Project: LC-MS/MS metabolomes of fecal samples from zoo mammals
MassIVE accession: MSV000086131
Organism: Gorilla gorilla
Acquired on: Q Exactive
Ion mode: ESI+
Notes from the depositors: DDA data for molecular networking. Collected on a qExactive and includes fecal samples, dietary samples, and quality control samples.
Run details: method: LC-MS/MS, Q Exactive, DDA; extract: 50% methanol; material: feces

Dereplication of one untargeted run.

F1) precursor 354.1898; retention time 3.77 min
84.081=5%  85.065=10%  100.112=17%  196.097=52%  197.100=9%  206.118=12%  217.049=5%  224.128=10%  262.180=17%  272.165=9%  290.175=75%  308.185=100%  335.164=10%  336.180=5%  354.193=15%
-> Likely formula C18H27NO6 ([M+H]+, ion C18H28NO6+).
Chance of each structure for C18H27NO6 [M+H]+: 0.06 CCCCCCC1=C(CC(=O)O)C(=O)N(C(C(=O)O)C(C)CC)C1=O; 0.05 CCCC=CCCC(O)=C1C(=O)NC(CC(O)(C(=O)O)C(C)C)C1=O (in silico); 0.89 none of these
Annotated peaks: m/z 84.081 C5H10N+; m/z 85.065 C5H9O+; m/z 100.112 C6H14N+; m/z 196.097 C10H14NO3+; m/z 206.118 C12H16NO2+; m/z 224.128 C12H18NO3+; m/z 262.180 C16H24NO2+ loss of C2H4O4; m/z 272.165 C17H22NO2+ loss of CH6O4; m/z 290.175 C17H24NO3+ loss of CH2O2 + H2O; m/z 308.185 C17H26NO4+ loss of CH2O2; m/z 336.180 C18H26NO5+ loss of H2O; m/z 354.193 precursor

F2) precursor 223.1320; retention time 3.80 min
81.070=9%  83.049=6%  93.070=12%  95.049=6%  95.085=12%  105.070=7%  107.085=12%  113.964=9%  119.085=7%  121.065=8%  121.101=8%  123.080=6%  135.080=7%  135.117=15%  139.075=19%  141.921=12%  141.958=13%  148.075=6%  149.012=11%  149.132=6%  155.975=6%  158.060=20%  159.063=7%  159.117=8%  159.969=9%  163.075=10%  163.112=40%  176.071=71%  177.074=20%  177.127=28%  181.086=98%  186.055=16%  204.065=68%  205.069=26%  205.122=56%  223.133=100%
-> Ion formula C13H19O3+; adduct and structure open.
Annotated peaks: m/z 81.070 C6H9+; m/z 83.049 C5H7O+; m/z 93.070 C7H9+; m/z 95.049 C6H7O+; m/z 95.085 C7H11+; m/z 105.070 C8H9+; m/z 107.085 C8H11+; m/z 119.085 C9H11+; m/z 121.065 C8H9O+; m/z 121.101 C9H13+; m/z 123.080 C8H11O+; m/z 135.080 C9H11O+ loss of C4H8O2; m/z 135.117 C10H15+ loss of C3H4O3; m/z 139.075 C8H11O2+ loss of C5H8O; m/z 149.132 C11H17+ loss of C2H2O3; m/z 159.117 C12H15+ loss of CH2O2 + H2O; m/z 163.075 C10H11O2+ loss of C3H8O; m/z 163.112 C11H15O+ loss of C2H4O2; m/z 177.127 C12H17O+ loss of CH2O2; m/z 181.086 C10H13O3+ loss of C3H6; m/z 205.122 C13H17O2+ loss of H2O; m/z 223.133 precursor

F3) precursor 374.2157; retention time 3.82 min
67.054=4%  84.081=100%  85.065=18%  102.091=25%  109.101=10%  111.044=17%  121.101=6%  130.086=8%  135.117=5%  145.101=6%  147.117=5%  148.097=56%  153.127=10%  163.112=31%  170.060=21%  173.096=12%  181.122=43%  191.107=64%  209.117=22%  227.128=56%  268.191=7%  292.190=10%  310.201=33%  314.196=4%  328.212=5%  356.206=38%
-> Likely formula C18H31NO7 ([M+H]+, ion C18H32NO7+).
Annotated peaks: m/z 67.054 C5H7+; m/z 84.081 C5H10N+; m/z 85.065 C5H9O+; m/z 102.091 C5H12NO+; m/z 109.101 C8H13+; m/z 111.044 C6H7O2+; m/z 121.101 C9H13+; m/z 130.086 C6H12NO2+; m/z 135.117 C10H15+; m/z 145.101 C11H13+; m/z 147.117 C11H15+; m/z 148.097 C6H14NO3+; m/z 153.127 C10H17O+; m/z 163.112 C11H15O+; m/z 170.060 C11H8NO+; m/z 173.096 C12H13O+; m/z 181.122 C11H17O2+; m/z 191.107 C12H15O2+; m/z 209.117 C12H17O3+; m/z 227.128 C12H19O4+; m/z 268.191 C15H26NO3+; m/z 292.190 C17H26NO3+ loss of CH6O4; m/z 310.201 C17H28NO4+ loss of CH2O2 + H2O; m/z 314.196 C16H28NO5+ loss of C2H4O2; m/z 328.212 C17H30NO5+ loss of CH2O2; m/z 356.206 C18H30NO6+ loss of H2O

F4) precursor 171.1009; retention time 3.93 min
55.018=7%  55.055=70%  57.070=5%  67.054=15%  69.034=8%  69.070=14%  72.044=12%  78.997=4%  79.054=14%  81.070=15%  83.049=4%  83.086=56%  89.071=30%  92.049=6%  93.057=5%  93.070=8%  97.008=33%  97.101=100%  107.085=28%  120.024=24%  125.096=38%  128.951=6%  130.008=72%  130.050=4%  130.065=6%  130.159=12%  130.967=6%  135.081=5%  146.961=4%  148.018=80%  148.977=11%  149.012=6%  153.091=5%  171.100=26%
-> Ion formula C9H15O3+; adduct and structure open.
Annotated peaks: m/z 55.018 C3H3O+; m/z 55.055 C4H7+; m/z 57.070 C4H9+; m/z 67.054 C5H7+; m/z 69.034 C4H5O+; m/z 69.070 C5H9+; m/z 79.054 C6H7+ loss of C3H8O3; m/z 81.070 C6H9+ loss of C3H6O3; m/z 83.049 C5H7O+ loss of C4H8O2; m/z 83.086 C6H11+ loss of C3H4O3; m/z 93.070 C7H9+ loss of C2H6O3; m/z 97.101 C7H13+ loss of C2H2O3; m/z 107.085 C8H11+ loss of CH2O2 + H2O; m/z 125.096 C8H13O+ loss of CH2O2; m/z 135.081 C9H11O+ loss of 2 H2O; m/z 153.091 C9H13O2+ loss of H2O; m/z 171.100 precursor

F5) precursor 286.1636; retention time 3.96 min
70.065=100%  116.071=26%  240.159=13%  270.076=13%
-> Likely formula C14H23NO5 ([M+H]+, ion C14H24NO5+).
Chance of each structure for C14H23NO5 [M+H]+: 0.17 1-(8-carboxyoctanoyl)pyrrolidine-2-carboxylic acid, O=C(O)CCCCCCCC(=O)N1CCCC1C(=O)O (in silico); 0.83 none of these
Annotated peaks: m/z 70.065 C4H8N+; m/z 116.071 C5H10NO2+; m/z 240.159 C13H22NO3+ loss of CH2O2

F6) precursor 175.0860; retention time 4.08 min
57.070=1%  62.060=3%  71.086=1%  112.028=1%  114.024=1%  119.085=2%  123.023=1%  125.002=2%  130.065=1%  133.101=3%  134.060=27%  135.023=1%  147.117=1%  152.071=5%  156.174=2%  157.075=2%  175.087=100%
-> Ion formula C10H11N2O+; adduct and structure open.
Annotated peaks: m/z 119.085 C9H11+ loss of CN2O; m/z 130.065 C9H8N+ loss of CH3NO; m/z 134.060 C8H8NO+ loss of C2H3N; m/z 157.075 C10H9N2+ loss of H2O; m/z 175.087 precursor

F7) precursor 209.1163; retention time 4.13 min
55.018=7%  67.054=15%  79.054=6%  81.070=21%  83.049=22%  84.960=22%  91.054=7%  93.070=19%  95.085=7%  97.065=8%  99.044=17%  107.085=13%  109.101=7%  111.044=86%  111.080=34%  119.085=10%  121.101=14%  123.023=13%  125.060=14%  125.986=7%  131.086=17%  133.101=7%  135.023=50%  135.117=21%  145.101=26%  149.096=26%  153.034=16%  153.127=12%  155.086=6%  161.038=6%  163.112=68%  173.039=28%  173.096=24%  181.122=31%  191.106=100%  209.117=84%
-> Ion formula C12H17O3+; adduct and structure open. Possibly formed in the source.
Annotated peaks: m/z 55.018 C3H3O+; m/z 67.054 C5H7+; m/z 79.054 C6H7+; m/z 81.070 C6H9+; m/z 83.049 C5H7O+; m/z 91.054 C7H7+; m/z 93.070 C7H9+; m/z 95.085 C7H11+; m/z 97.065 C6H9O+; m/z 99.044 C5H7O2+; m/z 107.085 C8H11+; m/z 109.101 C8H13+; m/z 111.044 C6H7O2+ loss of C6H10O; m/z 111.080 C7H11O+ loss of C5H6O2; m/z 119.085 C9H11+ loss of C3H6O3; m/z 121.101 C9H13+ loss of C3H4O3; m/z 125.060 C7H9O2+ loss of C5H8O; m/z 131.086 C10H11+ loss of C2H6O3; m/z 133.101 C10H13+ loss of C2H4O3; m/z 135.117 C10H15+ loss of C2H2O3; m/z 145.101 C11H13+ loss of CH2O2 + H2O; m/z 149.096 C10H13O+ loss of C2H4O2; m/z 153.127 C10H17O+ loss of C2O2; m/z 155.086 C12H11+ loss of 3 H2O; m/z 163.112 C11H15O+ loss of CH2O2; m/z 173.096 C12H13O+ loss of 2 H2O; m/z 181.122 C11H17O2+ loss of CO; m/z 191.106 C12H15O2+ loss of H2O; m/z 209.117 precursor

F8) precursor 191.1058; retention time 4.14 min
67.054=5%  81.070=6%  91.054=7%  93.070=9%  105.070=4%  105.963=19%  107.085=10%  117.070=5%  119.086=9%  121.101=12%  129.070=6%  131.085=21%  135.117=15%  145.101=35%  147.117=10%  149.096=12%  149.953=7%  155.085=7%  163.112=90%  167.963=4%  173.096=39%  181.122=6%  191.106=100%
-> Ion formula C12H15O2+; adduct and structure open. Co-elutes with F7, which gives this ion as a fragment: possibly formed in the source.
Annotated peaks: m/z 67.054 C5H7+; m/z 81.070 C6H9+; m/z 91.054 C7H7+; m/z 93.070 C7H9+ loss of C5H6O2; m/z 105.070 C8H9+ loss of C4H6O2; m/z 107.085 C8H11+ loss of C4H4O2; m/z 117.070 C9H9+ loss of C3H6O2; m/z 119.086 C9H11+ loss of C3H4O2; m/z 121.101 C9H13+ loss of C3H2O2; m/z 129.070 C10H9+ loss of C2H6O2; m/z 131.085 C10H11+ loss of C2H4O2; m/z 135.117 C10H15+ loss of C2O2; m/z 145.101 C11H13+ loss of CH2O2; m/z 147.117 C11H15+ loss of CO2; m/z 149.096 C10H13O+ loss of C2H2O; m/z 155.085 C12H11+ loss of 2 H2O; m/z 163.112 C11H15O+ loss of CO; m/z 173.096 C12H13O+ loss of H2O; m/z 191.106 precursor

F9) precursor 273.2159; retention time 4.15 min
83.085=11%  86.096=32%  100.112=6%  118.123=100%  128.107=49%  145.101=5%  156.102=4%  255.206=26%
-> Likely formula C14H28N2O3 ([M+H]+, ion C14H29N2O3+).
Annotated peaks: m/z 83.085 C6H11+; m/z 86.096 C5H12N+; m/z 100.112 C6H14N+; m/z 118.123 C6H16NO+; m/z 128.107 C7H14NO+; m/z 145.101 C11H13+; m/z 156.102 C8H14NO2+; m/z 255.206 C14H27N2O2+ loss of H2O

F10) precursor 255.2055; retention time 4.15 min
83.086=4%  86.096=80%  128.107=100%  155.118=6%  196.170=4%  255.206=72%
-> Ion formula C14H27N2O2+; adduct and structure open. This ion alone may not settle the call. May be an in-source fragment of F9.
Annotated peaks: m/z 83.086 C6H11+; m/z 86.096 C5H12N+; m/z 128.107 C7H14NO+; m/z 155.118 C8H15N2O+; m/z 196.170 C12H22NO+ loss of C2H5NO; m/z 255.206 precursor

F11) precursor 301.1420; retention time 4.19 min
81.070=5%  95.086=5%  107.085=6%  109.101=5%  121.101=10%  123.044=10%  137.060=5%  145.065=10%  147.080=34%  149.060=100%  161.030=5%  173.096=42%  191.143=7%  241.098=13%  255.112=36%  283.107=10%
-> Ion formula C18H21O4+; adduct and structure open.
Annotated peaks: m/z 81.070 C6H9+; m/z 95.086 C7H11+; m/z 107.085 C8H11+; m/z 109.101 C8H13+; m/z 121.101 C9H13+; m/z 123.044 C7H7O2+; m/z 137.060 C8H9O2+; m/z 145.065 C10H9O+; m/z 147.080 C10H11O+; m/z 149.060 C9H9O2+; m/z 173.096 C12H13O+

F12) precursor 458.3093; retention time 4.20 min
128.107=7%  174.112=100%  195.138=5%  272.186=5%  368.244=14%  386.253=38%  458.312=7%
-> Ion formula probably C24H44NO7+. This ion alone may not settle the call.
Annotated peaks: m/z 128.107 C7H14NO+; m/z 174.112 C8H16NO3+; m/z 195.138 C12H19O2+; m/z 272.186 C14H26NO4+; m/z 368.244 C20H34NO5+ loss of C4H10O2; m/z 386.253 C20H36NO6+ loss of C4H8O; m/z 458.312 precursor
